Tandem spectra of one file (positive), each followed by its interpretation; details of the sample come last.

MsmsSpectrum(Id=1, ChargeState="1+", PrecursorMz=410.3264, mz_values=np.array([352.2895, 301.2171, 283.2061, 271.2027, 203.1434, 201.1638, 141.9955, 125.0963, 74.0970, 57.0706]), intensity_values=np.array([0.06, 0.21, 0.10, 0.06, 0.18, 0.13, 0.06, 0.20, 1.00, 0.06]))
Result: Ion formula C24H44NO4+; adduct and structure open. Estimated probability 0.92. Observed at 7.8 min.
Peaks: 57.0706 = C4H9+; 74.0970 = C4H12N+; 125.0963 = C8H13O+; 201.1638 = C15H21+; 203.1434 = C14H19O+

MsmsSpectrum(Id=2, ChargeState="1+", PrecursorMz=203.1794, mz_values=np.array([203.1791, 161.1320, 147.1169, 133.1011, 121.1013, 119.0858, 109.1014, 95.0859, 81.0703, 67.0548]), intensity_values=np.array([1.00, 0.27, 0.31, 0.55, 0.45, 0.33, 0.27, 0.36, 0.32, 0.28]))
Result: Ion formula C15H23+; adduct and structure open. Estimated probability 1.00. Observed at 7.5 min.
Peaks: 67.0548 = C5H7+; 81.0703 = C6H9+; 95.0859 = C7H11+; 109.1014 = C8H13+; 119.0858 = C9H11+; 121.1013 = C9H13+; 133.1011 = C10H13+; 147.1169 = C11H15+; 161.1320 = C12H17+; 203.1791 = precursor

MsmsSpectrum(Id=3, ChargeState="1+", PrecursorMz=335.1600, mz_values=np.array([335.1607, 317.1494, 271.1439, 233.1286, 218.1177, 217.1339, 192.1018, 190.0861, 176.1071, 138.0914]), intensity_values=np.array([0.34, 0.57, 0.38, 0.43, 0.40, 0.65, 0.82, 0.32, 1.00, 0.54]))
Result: Ion formula C17H23N2O5+; adduct and structure open. Estimated probability 0.97. Observed at 6.7 min.
Peaks: 138.0914 = C8H12NO+; 176.1071 = C11H14NO+; 190.0861 = C11H12NO2+; 192.1018 = C11H14NO2+; 217.1339 = C13H17N2O+; 218.1177 = C13H16NO2+; 233.1286 = C13H17N2O2+; 271.1439 = C16H19N2O2+; 335.1607 = precursor

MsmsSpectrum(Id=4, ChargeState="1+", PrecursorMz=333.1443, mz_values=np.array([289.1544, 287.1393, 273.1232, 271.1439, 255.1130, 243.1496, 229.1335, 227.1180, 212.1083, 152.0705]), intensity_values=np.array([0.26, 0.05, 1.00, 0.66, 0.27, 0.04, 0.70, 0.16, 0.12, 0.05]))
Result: C17H21N2O5+; most likely C17H20N2O5 as [M+H]+. No structure assigned. Estimated probability 0.95. Observed at 6.7 min.
Possible structures for C17H20N2O5 [M+H]+ (probability): CCC1=C(C)C(=O)NC1=Cc1[nH]c(C(=O)O)c(CCC(=O)O)c1C (15%); something else (85%)
Peaks: 152.0705 = C8H10NO2+; 212.1083 = C14H14NO+; 227.1180 = C14H15N2O+; 229.1335 = C14H17N2O+; 243.1496 = C15H19N2O+; 255.1130 = C15H15N2O2+; 271.1439 = C16H19N2O2+; 273.1232 = C15H17N2O3+; 287.1393 = C16H19N2O3+

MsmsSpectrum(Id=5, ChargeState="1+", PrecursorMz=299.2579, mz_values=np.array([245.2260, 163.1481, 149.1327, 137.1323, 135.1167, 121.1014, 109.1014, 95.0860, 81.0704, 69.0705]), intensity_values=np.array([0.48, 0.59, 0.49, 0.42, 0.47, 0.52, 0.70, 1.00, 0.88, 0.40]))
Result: Ion formula C18H35O3+; adduct and structure open. Estimated probability 1.00. Observed at 6.8 min.
Peaks: 69.0705 = C5H9+; 81.0704 = C6H9+; 95.0860 = C7H11+; 109.1014 = C8H13+; 121.1014 = C9H13+; 135.1167 = C10H15+; 137.1323 = C10H17+; 149.1327 = C11H17+; 163.1481 = C12H19+

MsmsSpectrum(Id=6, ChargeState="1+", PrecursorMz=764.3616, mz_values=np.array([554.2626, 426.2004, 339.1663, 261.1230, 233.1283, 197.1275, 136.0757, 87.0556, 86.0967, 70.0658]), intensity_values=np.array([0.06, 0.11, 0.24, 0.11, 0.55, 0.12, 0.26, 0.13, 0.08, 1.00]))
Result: C38H50N7O10+; most likely C38H49N7O10 as [M+H]+. No structure assigned. Estimated probability 0.94. Observed at 7.1 min.
Peaks: 70.0658 = C4H8N+; 86.0967 = C5H12N+; 87.0556 = C3H7N2O+; 136.0757 = C8H10NO+; 197.1275 = C8H15N5O+•; 233.1283 = C13H17N2O2+; 261.1230 = C12H15N5O2+•; 426.2004 = C18H28N5O7+; 554.2626 = C28H36N5O7+

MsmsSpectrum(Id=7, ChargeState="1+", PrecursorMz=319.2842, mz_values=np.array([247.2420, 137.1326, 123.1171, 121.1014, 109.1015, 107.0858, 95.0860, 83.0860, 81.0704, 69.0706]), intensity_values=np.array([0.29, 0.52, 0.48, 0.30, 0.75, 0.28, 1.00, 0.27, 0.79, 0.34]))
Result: C18H39O4+; most likely C18H38O4 as [M+H]+. No structure assigned. Estimated probability 0.91. Observed at 6.7 min.
Peaks: 69.0706 = C5H9+; 81.0704 = C6H9+; 83.0860 = C6H11+; 95.0860 = C7H11+; 107.0858 = C8H11+; 109.1015 = C8H13+; 121.1014 = C9H13+; 123.1171 = C9H15+; 137.1326 = C10H17+; 247.2420 = C18H31+

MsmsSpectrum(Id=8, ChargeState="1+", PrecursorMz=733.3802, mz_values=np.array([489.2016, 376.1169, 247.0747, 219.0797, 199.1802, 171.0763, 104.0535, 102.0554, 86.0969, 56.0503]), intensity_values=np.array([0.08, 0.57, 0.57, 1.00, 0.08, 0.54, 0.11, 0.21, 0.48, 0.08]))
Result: C39H48F3N8O3+ fits the precursor and fragments; [M+H]+ of C39H47F3N8O3. Structure not assigned. Observed at 6.5 min.
Peaks: 56.0503 = C3H6N+; 86.0969 = C5H12N+; 102.0554 = C4H8NO2+; 171.0763 = C7H11N2O3+; 199.1802 = C11H23N2O+; 489.2016 = C27H24F3N6+

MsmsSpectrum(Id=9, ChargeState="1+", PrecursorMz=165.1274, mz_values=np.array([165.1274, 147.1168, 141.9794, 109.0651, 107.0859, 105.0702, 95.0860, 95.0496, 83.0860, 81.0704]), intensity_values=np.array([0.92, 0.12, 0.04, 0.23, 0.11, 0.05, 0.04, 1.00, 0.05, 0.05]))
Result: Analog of Cashmeran (CC1C(C)(C)C2=C(C(=O)CCC2)C1(C)C); mass difference -42.0470, -C3H6. So [M+H]+ of C11H16O. The link is tentative. Observed at 7.2 min.
Peaks: 81.0704 = C6H9+; 83.0860 = C6H11+; 95.0496 = C6H7O+; 95.0860 = C7H11+; 105.0702 = C8H9+; 107.0859 = C8H11+; 109.0651 = C7H9O+; 147.1168 = C11H15+; 165.1274 = precursor

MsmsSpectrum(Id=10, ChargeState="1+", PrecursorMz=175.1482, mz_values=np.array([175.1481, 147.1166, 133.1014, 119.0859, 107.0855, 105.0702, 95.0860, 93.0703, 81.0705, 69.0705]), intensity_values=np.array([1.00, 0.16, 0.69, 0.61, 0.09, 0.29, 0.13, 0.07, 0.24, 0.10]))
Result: Ion formula C13H19+; adduct and structure open. Estimated probability 1.00. Observed at 6.5 min.
Peaks: 69.0705 = C5H9+; 81.0705 = C6H9+; 93.0703 = C7H9+; 95.0860 = C7H11+; 105.0702 = C8H9+; 107.0855 = C8H11+; 119.0859 = C9H11+; 133.1014 = C10H13+; 147.1166 = C11H15+; 175.1481 = precursor

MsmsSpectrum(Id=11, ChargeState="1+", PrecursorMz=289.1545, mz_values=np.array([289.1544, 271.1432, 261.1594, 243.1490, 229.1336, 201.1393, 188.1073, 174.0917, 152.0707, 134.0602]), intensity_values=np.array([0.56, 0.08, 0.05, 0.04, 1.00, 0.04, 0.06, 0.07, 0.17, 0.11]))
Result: Ion formula C16H21N2O3+; adduct and structure open. Estimated probability 1.00. Observed at 7.2 min.
Peaks: 134.0602 = C8H8NO+; 152.0707 = C8H10NO2+; 174.0917 = C11H12NO+; 188.1073 = C12H14NO+; 201.1393 = C13H17N2+; 229.1336 = C14H17N2O+; 243.1490 = C15H19N2O+; 289.1544 = precursor

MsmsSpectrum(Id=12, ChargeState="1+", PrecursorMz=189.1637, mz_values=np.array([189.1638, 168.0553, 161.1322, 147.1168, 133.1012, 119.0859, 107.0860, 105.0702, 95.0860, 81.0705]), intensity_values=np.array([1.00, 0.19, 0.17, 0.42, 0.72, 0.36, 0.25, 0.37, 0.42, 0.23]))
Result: Ion formula C14H21+; adduct and structure open. Estimated probability 1.00. Observed at 6.8 min.
Peaks: 81.0705 = C6H9+; 95.0860 = C7H11+; 105.0702 = C8H9+; 107.0860 = C8H11+; 119.0859 = C9H11+; 133.1012 = C10H13+; 147.1168 = C11H15+; 161.1322 = C12H17+; 189.1638 = precursor

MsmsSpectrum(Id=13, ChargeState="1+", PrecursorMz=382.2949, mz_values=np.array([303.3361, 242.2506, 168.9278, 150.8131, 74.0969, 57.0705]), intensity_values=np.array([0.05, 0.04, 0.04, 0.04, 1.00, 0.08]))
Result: Ion formula C22H40NO4+; adduct and structure open. Estimated probability 0.99. Observed at 7.5 min.
Peaks: 57.0705 = C4H9+; 74.0969 = C4H12N+

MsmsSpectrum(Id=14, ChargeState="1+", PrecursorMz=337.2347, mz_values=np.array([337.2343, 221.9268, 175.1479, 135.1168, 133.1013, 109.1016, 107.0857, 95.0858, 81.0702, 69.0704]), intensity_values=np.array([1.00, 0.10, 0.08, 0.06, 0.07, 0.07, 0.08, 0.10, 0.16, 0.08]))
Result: Ion formula C18H34NaO4+; adduct and structure open. This ion alone may not settle the call. Estimated probability 0.93. Observed at 7.0 min.
Peaks: 69.0704 = C5H9+; 81.0702 = C6H9+; 95.0858 = C7H11+; 107.0857 = C8H11+; 109.1016 = C8H13+; 133.1013 = C10H13+; 135.1168 = C10H15+; 175.1479 = C13H19+; 337.2343 = precursor

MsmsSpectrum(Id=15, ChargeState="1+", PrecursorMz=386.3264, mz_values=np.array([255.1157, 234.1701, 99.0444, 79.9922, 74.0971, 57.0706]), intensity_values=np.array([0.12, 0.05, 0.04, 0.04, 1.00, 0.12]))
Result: Ion formula C22H44NO4+; adduct and structure open. Estimated probability 0.99. Observed at 6.7 min.
Peaks: 57.0706 = C4H9+; 74.0971 = C4H12N+; 234.1701 = C11H24NO4+

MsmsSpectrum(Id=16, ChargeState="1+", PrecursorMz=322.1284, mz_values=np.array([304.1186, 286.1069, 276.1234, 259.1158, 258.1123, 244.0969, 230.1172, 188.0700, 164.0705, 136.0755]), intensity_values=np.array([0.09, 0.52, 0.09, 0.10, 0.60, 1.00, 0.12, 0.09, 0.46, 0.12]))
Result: C16H20NO6+; most likely C16H19NO6 as [M+H]+. No structure assigned. Estimated probability 0.97. Observed at 6.6 min.
Peaks: 136.0755 = C8H10NO+; 164.0705 = C9H10NO2+; 230.1172 = C14H16NO2+; 244.0969 = C14H14NO3+; 258.1123 = C15H16NO3+; 276.1234 = C15H18NO4+; 304.1186 = C16H18NO5+

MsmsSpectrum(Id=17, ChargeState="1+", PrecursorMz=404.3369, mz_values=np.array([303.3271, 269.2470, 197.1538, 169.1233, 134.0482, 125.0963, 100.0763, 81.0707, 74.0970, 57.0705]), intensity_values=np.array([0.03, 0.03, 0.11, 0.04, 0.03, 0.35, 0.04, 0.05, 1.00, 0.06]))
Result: Best ion formula, uncertain: C22H46NO5+. Estimated probability 0.76. Observed at 7.5 min.
Peaks: 57.0705 = C4H9+; 74.0970 = C4H12N+; 81.0707 = C6H9+; 125.0963 = C8H13O+; 197.1538 = C12H21O2+

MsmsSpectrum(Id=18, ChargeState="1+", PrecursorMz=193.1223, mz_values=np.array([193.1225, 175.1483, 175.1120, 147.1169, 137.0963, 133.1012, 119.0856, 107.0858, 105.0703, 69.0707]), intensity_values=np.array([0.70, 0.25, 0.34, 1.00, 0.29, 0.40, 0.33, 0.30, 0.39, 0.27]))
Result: Ion formula C12H17O2+; adduct and structure open. Estimated probability 1.00. Observed at 7.6 min.
Peaks: 69.0707 = C5H9+; 105.0703 = C8H9+; 107.0858 = C8H11+; 119.0856 = C9H11+; 133.1012 = C10H13+; 137.0963 = C9H13O+; 147.1169 = C11H15+; 175.1120 = C12H15O+; 193.1225 = precursor

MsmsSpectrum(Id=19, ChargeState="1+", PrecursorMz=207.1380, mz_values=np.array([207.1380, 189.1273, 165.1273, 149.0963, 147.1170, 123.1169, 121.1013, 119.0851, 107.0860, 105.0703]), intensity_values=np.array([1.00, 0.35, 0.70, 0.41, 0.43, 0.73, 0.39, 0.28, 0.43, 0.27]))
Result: Ion formula C13H19O2+; adduct and structure open. Estimated probability 1.00. Observed at 7.0 min.
Possible structures for C13H18O2 [M+H]+ (probability): 4-Oxo-b-ionone, CC(=O)C=CC1=C(C)C(=O)CCC1(C)C (11%); 3,5,5-trimethyl-4-[(E)-3-oxobut-1-enyl]cyclohex-2-en-1-one, CC(=O)C=CC1C(C)=CC(=O)CC1(C)C (6%); something else (83%)
Peaks: 105.0703 = C8H9+; 107.0860 = C8H11+; 119.0851 = C9H11+; 121.1013 = C9H13+; 123.1169 = C9H15+; 147.1170 = C11H15+; 149.0963 = C10H13O+; 165.1273 = C11H17O+; 189.1273 = C13H17O+; 207.1380 = precursor

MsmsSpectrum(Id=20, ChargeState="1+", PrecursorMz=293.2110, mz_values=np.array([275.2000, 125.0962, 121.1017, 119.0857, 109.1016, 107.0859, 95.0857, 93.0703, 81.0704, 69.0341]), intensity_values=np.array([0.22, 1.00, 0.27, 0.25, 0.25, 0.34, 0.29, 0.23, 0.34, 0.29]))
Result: Ion formula C18H29O3+; adduct and structure open. Class: Fatty Acyls. Estimated probability 1.00. Observed at 6.8 min.
Peaks: 69.0341 = C4H5O+; 81.0704 = C6H9+; 93.0703 = C7H9+; 95.0857 = C7H11+; 107.0859 = C8H11+; 109.1016 = C8H13+; 119.0857 = C9H11+; 121.1017 = C9H13+; 125.0962 = C8H13O+

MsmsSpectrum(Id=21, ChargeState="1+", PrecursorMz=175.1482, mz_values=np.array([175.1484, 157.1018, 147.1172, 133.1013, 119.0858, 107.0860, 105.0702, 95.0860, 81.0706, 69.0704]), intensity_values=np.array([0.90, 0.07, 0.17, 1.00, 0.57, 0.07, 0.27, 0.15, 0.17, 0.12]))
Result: Ion formula C13H19+; adduct and structure open. Estimated probability 1.00. Observed at 7.7 min.
Possible structures for C13H20O [M+H-H2O]+ (probability): 2,5,5-trimethyl-1,3,6,7-tetrahydronaphthalen-2-ol, CC1(O)CC=C2C(=CCCC2(C)C)C1 (12%); CC1=CC2=CC(O)CC(C)(C)C2CC1 (in silico) (3%); something else (85%)
Peaks: 69.0704 = C5H9+; 81.0706 = C6H9+; 95.0860 = C7H11+; 105.0702 = C8H9+; 107.0860 = C8H11+; 119.0858 = C9H11+; 133.1013 = C10H13+; 147.1172 = C11H15+; 175.1484 = precursor

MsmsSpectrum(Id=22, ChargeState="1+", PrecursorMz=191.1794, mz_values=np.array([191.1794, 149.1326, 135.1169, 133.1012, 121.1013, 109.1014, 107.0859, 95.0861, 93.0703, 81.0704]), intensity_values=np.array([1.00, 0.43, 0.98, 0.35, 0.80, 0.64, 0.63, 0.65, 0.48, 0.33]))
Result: Ion formula C14H23+; adduct and structure open. Estimated probability 1.00. Observed at 6.7 min.
Peaks: 81.0704 = C6H9+; 93.0703 = C7H9+; 95.0861 = C7H11+; 107.0859 = C8H11+; 109.1014 = C8H13+; 121.1013 = C9H13+; 133.1012 = C10H13+; 135.1169 = C10H15+; 149.1326 = C11H17+; 191.1794 = precursor

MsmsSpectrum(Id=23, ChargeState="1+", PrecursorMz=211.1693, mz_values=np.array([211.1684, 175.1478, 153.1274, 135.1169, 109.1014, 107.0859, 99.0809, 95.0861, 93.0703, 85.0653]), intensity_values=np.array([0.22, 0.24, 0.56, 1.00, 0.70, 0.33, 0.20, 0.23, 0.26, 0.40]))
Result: C13H23O2+; most likely C13H22O2 as [M+H]+. No structure assigned. Estimated probability 0.80. Observed at 7.0 min.
Peaks: 85.0653 = C5H9O+; 93.0703 = C7H9+; 95.0861 = C7H11+; 99.0809 = C6H11O+; 107.0859 = C8H11+; 109.1014 = C8H13+; 135.1169 = C10H15+; 153.1274 = C10H17O+; 175.1478 = C13H19+; 211.1684 = precursor

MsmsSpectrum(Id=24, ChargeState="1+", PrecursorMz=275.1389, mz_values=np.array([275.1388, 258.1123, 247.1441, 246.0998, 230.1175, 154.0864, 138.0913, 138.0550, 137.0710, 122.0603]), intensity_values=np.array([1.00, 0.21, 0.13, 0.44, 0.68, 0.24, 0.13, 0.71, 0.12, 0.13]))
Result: Ion formula C15H19N2O3+; adduct and structure open. Estimated probability 0.99. Observed at 6.8 min.
Peaks: 122.0603 = C7H8NO+; 137.0710 = C7H9N2O+; 138.0550 = C7H8NO2+; 138.0913 = C8H12NO+; 154.0864 = C8H12NO2+; 230.1175 = C14H16NO2+; 246.0998 = C13H14N2O3+•; 247.1441 = C14H19N2O2+; 258.1123 = C15H16NO3+; 275.1388 = precursor

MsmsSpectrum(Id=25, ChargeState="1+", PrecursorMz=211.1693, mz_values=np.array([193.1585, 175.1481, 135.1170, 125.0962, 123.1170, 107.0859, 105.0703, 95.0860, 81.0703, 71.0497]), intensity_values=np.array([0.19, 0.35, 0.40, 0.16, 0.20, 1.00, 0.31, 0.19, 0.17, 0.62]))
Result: C13H23O2+; most likely C13H22O2 as [M+H]+. No structure assigned. Estimated probability 0.82. Observed at 6.5 min.
Peaks: 71.0497 = C4H7O+; 81.0703 = C6H9+; 95.0860 = C7H11+; 105.0703 = C8H9+; 107.0859 = C8H11+; 123.1170 = C9H15+; 125.0962 = C8H13O+; 135.1170 = C10H15+; 175.1481 = C13H19+; 193.1585 = C13H21O+

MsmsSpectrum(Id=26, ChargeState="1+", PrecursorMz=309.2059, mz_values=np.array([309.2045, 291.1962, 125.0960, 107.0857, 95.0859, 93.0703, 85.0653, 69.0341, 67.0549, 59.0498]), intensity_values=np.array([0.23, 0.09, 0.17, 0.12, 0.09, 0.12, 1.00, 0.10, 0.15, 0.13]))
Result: Ion formula C18H29O4+; adduct and structure open. Estimated probability 1.00. Observed at 6.8 min.
Peaks: 59.0498 = C3H7O+; 67.0549 = C5H7+; 69.0341 = C4H5O+; 85.0653 = C5H9O+; 93.0703 = C7H9+; 95.0859 = C7H11+; 107.0857 = C8H11+; 125.0960 = C8H13O+; 291.1962 = C18H27O3+; 309.2045 = precursor

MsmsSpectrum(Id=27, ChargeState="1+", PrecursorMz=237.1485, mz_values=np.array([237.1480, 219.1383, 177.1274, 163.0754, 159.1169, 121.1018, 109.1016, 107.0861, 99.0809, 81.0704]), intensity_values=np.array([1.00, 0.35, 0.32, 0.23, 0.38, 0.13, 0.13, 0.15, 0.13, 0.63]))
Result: Level 3: related to the [M+H-H2O]+ ion of 2-(6-hydroxy-6-methyloctyl)-2H-furan-5-one, CCC(C)(O)CCCCCC1C=CC(=O)O1, with +CO (+27.9949 Da). That gives C14H21O3+. The formula is firmer than the structure. Observed at 7.4 min.
Peaks: 81.0704 = C6H9+; 99.0809 = C6H11O+; 107.0861 = C8H11+; 109.1016 = C8H13+; 121.1018 = C9H13+; 163.0754 = C10H11O2+; 177.1274 = C12H17O+; 219.1383 = C14H19O2+; 237.1480 = precursor

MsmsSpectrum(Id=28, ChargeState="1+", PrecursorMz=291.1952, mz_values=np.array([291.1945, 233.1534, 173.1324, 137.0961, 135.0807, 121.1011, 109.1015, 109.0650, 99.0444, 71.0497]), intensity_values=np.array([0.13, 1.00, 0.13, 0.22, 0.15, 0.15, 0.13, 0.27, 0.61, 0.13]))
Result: Ion formula C18H27O3+; adduct and structure open. Estimated probability 1.00. Observed at 7.5 min.
Peaks: 71.0497 = C4H7O+; 99.0444 = C5H7O2+; 109.0650 = C7H9O+; 109.1015 = C8H13+; 121.1011 = C9H13+; 135.0807 = C9H11O+; 137.0961 = C9H13O+; 173.1324 = C13H17+; 233.1534 = C15H21O2+; 291.1945 = precursor

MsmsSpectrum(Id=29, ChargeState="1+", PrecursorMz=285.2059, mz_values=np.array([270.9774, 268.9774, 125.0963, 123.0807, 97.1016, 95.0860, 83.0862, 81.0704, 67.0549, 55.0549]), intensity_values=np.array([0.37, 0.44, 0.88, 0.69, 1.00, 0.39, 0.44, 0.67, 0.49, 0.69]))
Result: Ion formula C16H29O4+; adduct and structure open. Estimated probability 0.99. Observed at 7.3 min.
Peaks: 55.0549 = C4H7+; 67.0549 = C5H7+; 81.0704 = C6H9+; 83.0862 = C6H11+; 95.0860 = C7H11+; 97.1016 = C7H13+; 123.0807 = C8H11O+; 125.0963 = C8H13O+

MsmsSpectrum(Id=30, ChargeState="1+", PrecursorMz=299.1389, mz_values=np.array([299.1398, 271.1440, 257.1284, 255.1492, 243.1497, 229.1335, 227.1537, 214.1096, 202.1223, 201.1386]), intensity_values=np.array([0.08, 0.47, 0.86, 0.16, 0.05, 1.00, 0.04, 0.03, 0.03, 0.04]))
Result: Ion formula C17H19N2O3+; adduct and structure open. Estimated probability 0.98. Observed at 7.2 min.
Peaks: 201.1386 = C13H17N2+; 229.1335 = C14H17N2O+; 243.1497 = C15H19N2O+; 255.1492 = C16H19N2O+; 257.1284 = C15H17N2O2+; 271.1440 = C16H19N2O2+; 299.1398 = precursor

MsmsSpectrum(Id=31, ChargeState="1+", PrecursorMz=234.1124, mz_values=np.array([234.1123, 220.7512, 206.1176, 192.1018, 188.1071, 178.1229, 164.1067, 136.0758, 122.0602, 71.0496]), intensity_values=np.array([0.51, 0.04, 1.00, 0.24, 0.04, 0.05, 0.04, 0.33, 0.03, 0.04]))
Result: Ion formula C13H16NO3+; adduct and structure open. Estimated probability 0.99. Observed at 7.6 min.
Peaks: 71.0496 = C4H7O+; 136.0758 = C8H10NO+; 164.1067 = C10H14NO+; 178.1229 = C11H16NO+; 192.1018 = C11H14NO2+; 206.1176 = C12H16NO2+; 234.1123 = precursor

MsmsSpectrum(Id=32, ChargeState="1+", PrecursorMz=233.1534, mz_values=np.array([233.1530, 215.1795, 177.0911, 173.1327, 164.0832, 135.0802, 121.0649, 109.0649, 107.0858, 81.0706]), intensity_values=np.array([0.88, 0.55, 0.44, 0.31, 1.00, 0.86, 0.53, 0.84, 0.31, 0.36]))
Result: Ion formula C15H21O2+; adduct and structure open. Estimated probability 1.00. Observed at 7.5 min.
Peaks: 81.0706 = C6H9+; 107.0858 = C8H11+; 109.0649 = C7H9O+; 121.0649 = C8H9O+; 135.0802 = C9H11O+; 164.0832 = C10H12O2+•; 173.1327 = C13H17+; 177.0911 = C11H13O2+; 233.1530 = precursor

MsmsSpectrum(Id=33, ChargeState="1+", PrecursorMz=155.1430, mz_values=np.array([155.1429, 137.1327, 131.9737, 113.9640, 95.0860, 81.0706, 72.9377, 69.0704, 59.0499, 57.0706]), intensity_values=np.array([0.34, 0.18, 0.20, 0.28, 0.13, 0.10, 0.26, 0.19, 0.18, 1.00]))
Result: C10H19O+; most likely C10H18O as [M+H]+. No structure assigned. Estimated probability 0.94. Observed at 6.8 min.
Peaks: 57.0706 = C4H9+; 59.0499 = C3H7O+; 69.0704 = C5H9+; 81.0706 = C6H9+; 95.0860 = C7H11+; 137.1327 = C10H17+; 155.1429 = precursor

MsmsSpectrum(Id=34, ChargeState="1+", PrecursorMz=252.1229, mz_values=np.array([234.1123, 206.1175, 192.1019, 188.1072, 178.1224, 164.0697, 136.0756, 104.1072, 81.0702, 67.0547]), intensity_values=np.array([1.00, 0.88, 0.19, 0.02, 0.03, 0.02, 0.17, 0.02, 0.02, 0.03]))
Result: C13H18NO4+; most likely C13H17NO4 as [M+H]+. No structure assigned. Estimated probability 0.92. Observed at 7.6 min.
Peaks: 136.0756 = C8H10NO+; 192.1019 = C11H14NO2+; 206.1175 = C12H16NO2+; 234.1123 = C13H16NO3+

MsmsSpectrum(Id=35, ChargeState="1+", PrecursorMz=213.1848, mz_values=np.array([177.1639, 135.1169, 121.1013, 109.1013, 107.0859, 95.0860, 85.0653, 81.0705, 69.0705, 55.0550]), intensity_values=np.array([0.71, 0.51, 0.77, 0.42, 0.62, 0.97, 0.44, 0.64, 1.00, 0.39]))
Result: Ion formula C13H25O2+; adduct and structure open. Estimated probability 1.00. Observed at 6.8 min.
Possible structures (probability): 13-Hydroxytridecanoic acid, O=C(O)CCCCCCCCCCCCO as [M+H-H2O]+ (4%); delta-Tridecalactone, CCCCCCCCC1CCCC(=O)O1 as [M+H]+ (4%); 8-hydroxytridecanoic acid, CCCCCC(O)CCCCCCC(=O)O as [M+H-H2O]+ (3%); something else (89%)
Peaks: 55.0550 = C4H7+; 69.0705 = C5H9+; 81.0705 = C6H9+; 85.0653 = C5H9O+; 95.0860 = C7H11+; 107.0859 = C8H11+; 109.1013 = C8H13+; 135.1169 = C10H15+; 177.1639 = C13H21+

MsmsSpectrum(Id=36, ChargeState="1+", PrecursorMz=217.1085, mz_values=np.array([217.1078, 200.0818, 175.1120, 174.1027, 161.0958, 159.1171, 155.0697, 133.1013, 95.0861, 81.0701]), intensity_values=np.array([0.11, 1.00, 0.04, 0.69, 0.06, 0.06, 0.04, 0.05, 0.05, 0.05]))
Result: Ion formula C11H13N4O+; adduct and structure open. Estimated probability 1.00. Observed at 7.7 min.
Peaks: 81.0701 = C6H9+; 95.0861 = C7H11+; 174.1027 = C10H12N3+; 200.0818 = C11H10N3O+; 217.1078 = precursor

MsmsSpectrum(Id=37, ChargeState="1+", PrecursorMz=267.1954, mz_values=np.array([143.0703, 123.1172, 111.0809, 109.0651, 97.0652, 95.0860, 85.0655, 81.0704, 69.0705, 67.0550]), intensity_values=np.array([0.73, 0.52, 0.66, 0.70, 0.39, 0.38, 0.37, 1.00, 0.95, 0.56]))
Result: Ion formula C16H27O3+; adduct and structure open. Estimated probability 1.00. Observed at 7.8 min.
Peaks: 67.0550 = C5H7+; 69.0705 = C5H9+; 81.0704 = C6H9+; 85.0655 = C5H9O+; 95.0860 = C7H11+; 97.0652 = C6H9O+; 109.0651 = C7H9O+; 111.0809 = C7H11O+; 123.1172 = C9H15+; 143.0703 = C7H11O3+

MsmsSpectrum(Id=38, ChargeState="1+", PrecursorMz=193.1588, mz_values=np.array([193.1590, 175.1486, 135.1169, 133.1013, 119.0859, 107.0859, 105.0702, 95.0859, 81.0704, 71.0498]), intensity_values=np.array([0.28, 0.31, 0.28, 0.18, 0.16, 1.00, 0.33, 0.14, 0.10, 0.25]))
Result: Ion formula C13H21O+; adduct and structure open. Estimated probability 1.00. Observed at 6.5 min.
Peaks: 71.0498 = C4H7O+; 81.0704 = C6H9+; 95.0859 = C7H11+; 105.0702 = C8H9+; 107.0859 = C8H11+; 119.0859 = C9H11+; 133.1013 = C10H13+; 135.1169 = C10H15+; 175.1486 = C13H19+; 193.1590 = precursor

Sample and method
Organism: Fischerella muscicola PCC 7414
Acquired on: Q Exactive HF
Preparation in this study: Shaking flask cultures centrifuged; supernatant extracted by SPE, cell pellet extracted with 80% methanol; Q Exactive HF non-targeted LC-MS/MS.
Setting: shaking flask culture
Material: culture supernatant
Extract: solid phase extraction
Data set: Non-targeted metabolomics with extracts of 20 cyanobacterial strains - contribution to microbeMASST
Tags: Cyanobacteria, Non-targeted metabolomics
